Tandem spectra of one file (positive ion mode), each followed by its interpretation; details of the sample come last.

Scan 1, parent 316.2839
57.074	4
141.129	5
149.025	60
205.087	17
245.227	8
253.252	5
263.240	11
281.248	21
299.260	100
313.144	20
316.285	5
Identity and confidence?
Ion C18H38NO3+, likely [M+NH4]+ of C18H34O3; structure open. Eluted at 64 s.
Structure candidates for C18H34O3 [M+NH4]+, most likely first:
10-Oxooctadecanoic acid, CCCCCCCCC(=O)CCCCCCCCC(=O)O (0.11)
FA 18:1+1O, CCCCCCCCC1OC1CCCCCCCC(=O)O (0.11)
9-Oxooctadecanoic acid, CCCCCCCCCC(=O)CCCCCCCC(=O)O (0.10)
12-Oxooctadecanoic acid, CCCCCCC(=O)CCCCCCCCCCC(=O)O (0.04)
11-Oxooctadecanoic acid, CCCCCCCC(=O)CCCCCCCCCC(=O)O (0.04)
not listed (0.60)

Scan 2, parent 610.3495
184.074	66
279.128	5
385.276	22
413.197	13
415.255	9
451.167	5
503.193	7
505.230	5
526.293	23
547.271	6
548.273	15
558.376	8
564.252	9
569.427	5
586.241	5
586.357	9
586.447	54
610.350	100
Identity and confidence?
Fragments are those of a phosphatidylcholine. Mass fits PC 24:6, C32H52NO8P, as [M+H]+. Sum composition; the individual chains are not resolved. Eluted at 78 s.

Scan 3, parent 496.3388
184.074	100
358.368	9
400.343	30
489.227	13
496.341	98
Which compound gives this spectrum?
Composition C24H51NO7P+; not identified further. Eluted at 82 s.

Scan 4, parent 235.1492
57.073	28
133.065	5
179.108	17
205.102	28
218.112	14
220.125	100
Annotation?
Not annotated. Eluted at 110 s.

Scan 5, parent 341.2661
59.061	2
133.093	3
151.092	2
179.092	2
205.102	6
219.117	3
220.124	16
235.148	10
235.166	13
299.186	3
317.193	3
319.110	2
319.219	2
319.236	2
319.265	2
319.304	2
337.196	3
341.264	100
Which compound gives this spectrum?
No annotation. Eluted at 110 s.

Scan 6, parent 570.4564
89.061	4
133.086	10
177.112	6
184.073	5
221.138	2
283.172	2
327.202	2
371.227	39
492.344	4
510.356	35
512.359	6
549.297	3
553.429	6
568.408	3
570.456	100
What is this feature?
Ion C29H64NO9+, likely [M+NH4]+ of C29H60O9; structure open. Eluted at 112 s.
Structure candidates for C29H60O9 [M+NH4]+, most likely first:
CCCCCCCCCCCC(C)OCCOCCOCCOCCOCCOCCOCCOCCO (0.23)
CCCCCCCCCCCCCOCCOCCOCCOCCOCCOCCOCCOCCO (0.06)
CCCCCCC(CCCCCC)OCCOCCOCCOCCOCCOCCOCCOCCO (in silico) (0.03)
not listed (0.68)

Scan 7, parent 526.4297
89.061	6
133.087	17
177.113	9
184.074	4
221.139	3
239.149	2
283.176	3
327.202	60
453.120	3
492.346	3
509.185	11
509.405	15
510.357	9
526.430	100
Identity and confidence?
Ion C27H60NO8+, likely [M+NH4]+ of C27H56O8; structure open. Eluted at 121 s.

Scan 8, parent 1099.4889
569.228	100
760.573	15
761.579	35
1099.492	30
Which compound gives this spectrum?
Unassigned. Eluted at 130 s.

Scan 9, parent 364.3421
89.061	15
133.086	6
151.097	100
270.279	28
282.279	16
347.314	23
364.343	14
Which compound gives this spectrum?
Composition C20H46NO4+; not identified further. Eluted at 159 s.

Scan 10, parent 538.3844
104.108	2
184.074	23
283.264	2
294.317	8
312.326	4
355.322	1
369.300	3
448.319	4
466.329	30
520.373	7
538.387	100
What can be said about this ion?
Lipid: LPC 19:0 (C27H56NO7P, [M+H]+). Eluted at 166 s.

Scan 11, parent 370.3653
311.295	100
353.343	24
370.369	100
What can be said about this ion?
Composition C23H48NO2+; not identified further. Eluted at 171 s.

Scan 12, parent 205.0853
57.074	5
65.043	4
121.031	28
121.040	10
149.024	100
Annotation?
Tentative composition C12H13O3+. May be an in-source fragment. Eluted at 174 s.

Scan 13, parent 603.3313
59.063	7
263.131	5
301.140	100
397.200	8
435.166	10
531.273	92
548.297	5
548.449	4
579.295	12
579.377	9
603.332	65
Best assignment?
Unknown. Eluted at 179 s.

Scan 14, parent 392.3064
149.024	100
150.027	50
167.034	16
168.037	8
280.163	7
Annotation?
Not annotated. Eluted at 197 s.

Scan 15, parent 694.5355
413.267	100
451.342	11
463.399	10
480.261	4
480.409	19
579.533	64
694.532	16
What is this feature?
Ion C37H77NO8P+, likely [M+NH4]+ of C37H73O8P; structure open. Likely class: Glycerophospholipids. Eluted at 215 s.

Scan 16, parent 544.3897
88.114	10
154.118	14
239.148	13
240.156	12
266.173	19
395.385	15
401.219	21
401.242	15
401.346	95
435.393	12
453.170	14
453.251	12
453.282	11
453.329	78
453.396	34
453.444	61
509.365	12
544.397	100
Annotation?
No annotation. Eluted at 226 s.

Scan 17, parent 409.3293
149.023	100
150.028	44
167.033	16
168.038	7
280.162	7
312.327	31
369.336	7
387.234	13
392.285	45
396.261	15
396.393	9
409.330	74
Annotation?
Not annotated. Eluted at 240 s.

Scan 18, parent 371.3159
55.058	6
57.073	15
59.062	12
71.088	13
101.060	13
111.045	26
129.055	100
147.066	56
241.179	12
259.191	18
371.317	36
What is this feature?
C22H42O4, seen as [M+H]+. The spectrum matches Di(2-ethylhexyl) adipate, CCCCC(CC)COC(=O)CCCCC(=O)OCC(CC)CCCC (MSI level 2). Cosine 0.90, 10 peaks. Eluted at 249 s.

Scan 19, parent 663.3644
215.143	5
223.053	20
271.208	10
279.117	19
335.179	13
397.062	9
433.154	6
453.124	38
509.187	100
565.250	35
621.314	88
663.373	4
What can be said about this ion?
No confident match or formula. Eluted at 276 s.

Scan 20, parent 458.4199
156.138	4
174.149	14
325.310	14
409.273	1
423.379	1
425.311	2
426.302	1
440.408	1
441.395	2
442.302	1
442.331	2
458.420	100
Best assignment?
Ion C27H56NO4+, likely [M+H]+ of C27H55NO4; structure open. Eluted at 306 s.
Structure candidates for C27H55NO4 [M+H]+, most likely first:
CCCCCCCCCCCCCCCCCC(=O)OC(C)CN(CC(C)O)CC(C)O (in silico) (0.10)
not listed (0.90)

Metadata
Species: Mus musculus
This injection: sex: female; material: retinal tissue; genotype: ABCA1/ABCG1 double knockout, macrophage specific (LysM Cre); method: QTOF positive mode; time: 1 year old
Title: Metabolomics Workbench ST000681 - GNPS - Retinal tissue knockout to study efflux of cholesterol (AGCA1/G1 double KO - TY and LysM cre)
Keywords: Metabolomics Workbench, ST000681, MS analysis
